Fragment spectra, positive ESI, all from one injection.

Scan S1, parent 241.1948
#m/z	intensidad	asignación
241.1951	100	precursor
173.1323	33	C13H17+
199.1483	32	C15H19+
185.1326	32	C14H17+
117.0704	20	C9H9+
171.1171	20	C13H15+
143.0859	17	C11H11+
129.0703	17	C10H9+
131.0856	16	C10H11+
147.1167	10	C11H15+
57.0709	5	C4H9+
157.1012	5	C12H13+
98.9760	4
121.1011	4	C9H13+
Assignment: The ion is C18H25+. Confidence 0.99. Energy setting: 27.5.

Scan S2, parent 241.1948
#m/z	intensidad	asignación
241.1952	100	precursor
185.1326	23	C14H17+
199.1482	23	C15H19+
171.1168	21	C13H15+
143.0856	19	C11H11+
129.0699	19	C10H9+
157.1014	18	C12H13+
173.1323	12	C13H17+
131.0859	11	C10H11+
117.0702	9	C9H9+
159.1170	4	C12H15+
175.9857	4
116.9864	3
57.0707	3	C4H9+
Assignment: The ion is C18H25+. Confidence 0.99. Energy setting: 27.5.

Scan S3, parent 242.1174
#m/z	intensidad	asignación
156.0808	100	C11H10N+
242.1175	93	precursor
87.0447	61	C4H7O2+
122.0602	10	C7H8NO+
196.1122	7	C14H14N+
Assignment: Ion C15H16NO2+, likely [M+H]+ of C15H15NO2; structure open. Confidence 0.91. Energy setting: 27.5.

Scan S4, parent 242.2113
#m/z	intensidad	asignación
95.0861	100	C7H11+
109.1016	68	C8H13+
83.0863	66	C6H11+
81.0706	63	C6H9+
123.1171	33	C9H15+
97.1016	33	C7H13+
67.0552	23	C5H7+
69.0707	20	C5H9+
189.1634	20	C14H21+
242.2111	18	precursor
179.1797	17	C13H23+
55.0551	15	C4H7+
149.1327	11	C11H17+
93.0706	11	C7H9+
Assignment: The ion is C14H28NO2+. Confidence 0.99. Energy setting: 27.5.

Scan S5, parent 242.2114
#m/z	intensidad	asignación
95.0861	100	C7H11+
81.0706	59	C6H9+
109.1016	51	C8H13+
67.0551	41	C5H7+
97.1017	40	C7H13+
189.1638	36	C14H21+
69.0707	33	C5H9+
83.0863	30	C6H11+
55.0552	27	C4H7+
123.1172	19	C9H15+
207.1745	19	C14H23O+
107.0861	14	C8H11+
133.1013	13	C10H13+
242.2134	12	precursor
Assignment: The ion is C14H28NO2+. Confidence 0.99. Energy setting: 27.5.

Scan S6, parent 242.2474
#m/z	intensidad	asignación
88.0763	100	C4H10NO+
242.2477	33	precursor
74.0608	4
200.0438	3
Assignment: Ion C15H32NO+, likely [M+H]+ of C15H31NO; structure open. Confidence 0.97. Energy setting: 27.5.

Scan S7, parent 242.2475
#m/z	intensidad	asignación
88.0763	100	C4H10NO+
242.2476	37	precursor
74.0608	3
118.9674	3
212.2372	2
177.9805	2
Assignment: Ion C15H32NO+, likely [M+H]+ of C15H31NO; structure open. Confidence 0.97. Energy setting: 27.5.

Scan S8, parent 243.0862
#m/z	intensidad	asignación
99.0446	100	C5H7O2+
81.0342	46	C5H5O+
85.0291	24	C4H5O2+
109.0288	23	C6H5O2+
97.0289	22	C5H5O2+
243.0857	14	precursor
53.0396	12	C4H5+
127.0392	12	C6H7O3+
117.0549	11	C5H9O3+
71.0499	10	C4H7O+
69.0344	9	C4H5O+
84.0814	8
145.0494	7	C6H9O4+
57.0344	5	C3H5O+
Assignment: The ion is C11H15O6+. Confidence 0.98. Energy setting: 27.5.

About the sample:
Species named by the depositors: Coptis chinensis
Mass spectrometer: Q Exactive
Title: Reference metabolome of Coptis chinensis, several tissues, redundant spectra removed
